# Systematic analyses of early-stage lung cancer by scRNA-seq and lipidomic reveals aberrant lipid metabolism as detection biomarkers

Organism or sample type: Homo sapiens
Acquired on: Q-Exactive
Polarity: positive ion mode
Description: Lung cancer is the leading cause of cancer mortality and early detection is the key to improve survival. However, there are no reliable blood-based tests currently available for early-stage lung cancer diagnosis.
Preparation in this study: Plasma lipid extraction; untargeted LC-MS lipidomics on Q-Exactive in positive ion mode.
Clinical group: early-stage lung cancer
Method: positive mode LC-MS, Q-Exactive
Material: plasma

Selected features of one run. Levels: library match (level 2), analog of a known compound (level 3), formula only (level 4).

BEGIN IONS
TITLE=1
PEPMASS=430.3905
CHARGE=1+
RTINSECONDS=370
57.0706 98 C4H9+
59.0612 80
71.0862 96 C5H11+
81.0706 94 C6H9+
85.0653 87 C5H9O+
85.1018 101 C6H13+
90.9772 133
95.0862 42 C7H11+
98.0971 381 C6H12N+
116.1075 87 C6H14NO+
156.1388 295 C9H18NO+
158.9649 41
174.1492 933 C9H20NO2+
175.1525 91
297.2799 359 C19H37O2+
391.3391 147
392.3427 46
430.3903 999 C25H52NO4+ precursor
END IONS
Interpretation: Likely formula C25H51NO4 ([M+H]+, ion C25H52NO4+). Class: Fatty Acyls. (p = 0.96).
Chance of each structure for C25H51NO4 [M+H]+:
  CCCCCCCCCCCCCCCC(=O)OC(C)CN(CC(C)O)CC(C)O (in silico) (19%)
  something else (81%)

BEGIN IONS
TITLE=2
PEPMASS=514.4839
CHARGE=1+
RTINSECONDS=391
57.0709 884 C4H9+
59.0613 573
69.0708 65 C5H9+
71.0864 999 C5H11+
85.1021 768 C6H13+
88.1127 280
91.9281 69
91.9331 78
99.1175 152 C7H15+
101.0604 384 C5H9O2+
111.0444 370 C6H7O2+
129.0552 539 C6H9O3+
147.0658 390 C6H11O4+
297.2429 259
311.2594 289
315.2537 81 C18H35O4+
497.4571 262 C31H61O4+ (NH3 lost)
498.4604 62
END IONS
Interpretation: Ion formula C31H64NO4+; adduct and structure open. (p = 1.00)

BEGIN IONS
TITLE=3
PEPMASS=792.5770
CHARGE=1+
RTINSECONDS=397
60.0816 34
86.0973 173 C5H12N+
125.0003 88 C2H6O4P+
184.0739 999 C5H15NO4P+
185.0770 33
323.2277 38
341.2367 159
359.2462 56 C19H35O6+
415.2740 31
756.5540 42 C42H79NO8P+ (2 H2O lost)
774.5699 63 C42H81NO9P+ (H2O lost)
END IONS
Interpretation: [M+H]+ of PC 34:1;O2, C42H82NO10P. (p = 0.92)

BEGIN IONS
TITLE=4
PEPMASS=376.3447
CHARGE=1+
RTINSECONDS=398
57.0708 341
67.0551 105
69.0708 109
71.0864 478 C5H11+
81.0707 216 C6H9+
83.0863 170 C6H11+
85.1019 355 C6H13+
95.0862 361 C7H11+
97.1019 193 C7H13+
109.1018 193 C8H13+
111.1174 95 C8H15+
123.1174 111 C9H15+
137.1328 58 C10H17+
267.2687 307 C18H35O+
285.2794 68 C18H37O2+ (C3H9NO2 lost)
341.3056 999 C21H41O3+ (H2O + NH3 lost)
342.3091 229
359.3160 82
END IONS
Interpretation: Level 3: C21H42O4 | [M+NH4]+ | MG 18:0 or isomer. Branching and the place of the chain on the backbone are not determined. (monoacylglycerol)

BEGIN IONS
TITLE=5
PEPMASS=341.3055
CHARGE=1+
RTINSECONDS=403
55.0550 30 C4H7+
57.0344 99 C3H5O+
57.0708 350 C4H9+
67.0552 93 C5H7+
69.0708 93 C5H9+
71.0864 396 C5H11+
81.0707 123 C6H9+
83.0862 78 C6H11+
85.1020 213 C6H13+
91.9330 45
95.0862 197 C7H11+
97.1018 87 C7H13+
103.0759 31 C5H11O2+
109.1017 93 C8H13+
111.1172 38 C8H15+
123.1170 30 C9H15+
285.2787 35 C18H37O2+ (C3H4O lost)
341.3056 999 C21H41O3+ precursor
END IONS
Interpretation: Ion formula C21H41O3+; adduct and structure open. May be an in-source fragment. (p = 1.00)

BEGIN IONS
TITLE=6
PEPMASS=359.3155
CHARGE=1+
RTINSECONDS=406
57.0699 420 C4H9+
57.0731 89
67.0541 170 C5H7+
69.0697 136 C5H9+
71.0854 622 C5H11+
71.0897 83
81.0696 325 C6H9+
83.0852 207 C6H11+
85.1008 385 C6H13+
95.0851 518 C7H11+
97.1007 260 C7H13+
109.1017 251 C8H13+
111.1174 102 C8H15+
123.1173 120 C9H15+
267.2687 310 C18H35O+ (C3H8O3 lost)
285.2793 76 C18H37O2+ (C3H6O2 lost)
341.3056 999 C21H41O3+ (H2O lost)
342.3092 182
END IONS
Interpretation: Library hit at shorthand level: MG 18:0 | C21H42O4 | [M+H]+.

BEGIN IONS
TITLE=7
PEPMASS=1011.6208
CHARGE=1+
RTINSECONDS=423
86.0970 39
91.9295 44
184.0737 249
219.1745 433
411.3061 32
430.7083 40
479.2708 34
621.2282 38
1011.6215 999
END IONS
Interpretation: Not annotated.

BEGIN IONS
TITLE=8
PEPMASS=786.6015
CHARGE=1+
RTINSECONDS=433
59.0611 236
73.8854 53
86.0972 113 C5H12N+
88.1129 60 C5H14N+
91.9316 438
184.0738 999 C5H15NO4P+
266.2168 60
END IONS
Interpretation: Lipid: PC 36:2 (C44H84NO8P, [M+H]+).

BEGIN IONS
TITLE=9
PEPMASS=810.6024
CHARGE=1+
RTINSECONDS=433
57.0706 83 C4H9+
59.0612 63
86.0967 110 C5H12N+
91.9326 81
125.0008 85 C2H6O4P+
135.0878 65
184.0737 999 C5H15NO4P+
341.3060 391 C21H41O3+
342.3104 125
354.9378 74
438.4355 70 C28H56NO2+
649.2191 94
END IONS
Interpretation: phosphatidylcholine; PC 38:4; C46H84NO8P; [M+H]+.

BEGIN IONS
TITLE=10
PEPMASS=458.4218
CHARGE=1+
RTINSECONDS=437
50.9362 47
57.0709 96 C4H9+
59.0500 39 C3H7O+
59.0612 34
71.0864 145 C5H11+
81.0706 65 C6H9+
85.1021 71 C6H13+
91.9321 29
95.0861 73 C7H11+
98.0972 238 C6H12N+
114.0919 38 C6H12NO+
116.1076 88 C6H14NO+
156.1387 256 C9H18NO+
174.1492 627 C9H20NO2+
175.1530 51
325.3108 335 C21H41O2+
326.3144 60
458.4215 999 C27H56NO4+ precursor
END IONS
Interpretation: Ion formula C27H56NO4+; adduct and structure open. Class: Fatty Acyls. (p = 0.97)

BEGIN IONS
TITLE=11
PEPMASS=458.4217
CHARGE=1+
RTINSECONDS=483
50.9361 43
57.0709 74 C4H9+
59.0501 46 C3H7O+
69.0706 31
71.0864 98 C5H11+
81.0707 68 C6H9+
85.1019 60 C6H13+
95.0862 45 C7H11+
96.0813 33
98.0972 295 C6H12N+
114.0919 64 C6H12NO+
116.1074 100 C6H14NO+
156.1387 299 C9H18NO+
174.1493 852 C9H20NO2+
175.1525 55
325.3106 296 C21H41O2+
326.3142 50
458.4214 999 C27H56NO4+ precursor
END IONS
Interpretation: Ion formula C27H56NO4+; adduct and structure open. Class: Fatty Acyls. (p = 0.99)

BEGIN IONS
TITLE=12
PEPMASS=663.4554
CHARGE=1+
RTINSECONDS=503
57.0707 233
59.0613 310
88.1126 77
91.9291 82
327.0782 999 C18H16O4P+
328.0829 83
383.1422 739 C22H24O4P+
384.1443 137
439.2046 998 C26H32O4P+
440.2059 213
495.2696 613 C30H40O4P+
496.2701 132
527.1876 52
551.3305 443 C34H48O4P+
552.3292 131
607.3931 737 C38H56O4P+ (C4H8 lost)
608.3957 206
663.4580 257 C42H64O4P+ precursor
END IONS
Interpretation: Formula C42H63O4P, ion [M+H]+. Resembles Tris(2,4-di-tert-butylphenyl)phosphate (CC(C)(C)c1ccc(OP(=O)(Oc2ccc(C(C)(C)C)cc2C(C)(C)C)Oc2ccc(C(C)(C)C)cc2C(C)(C)C)c(C(C)(C)C)c1) but not peak for peak; possibly an isomer. Compound class: Organic acids and derivatives / Organic phosphoric acids and derivatives.
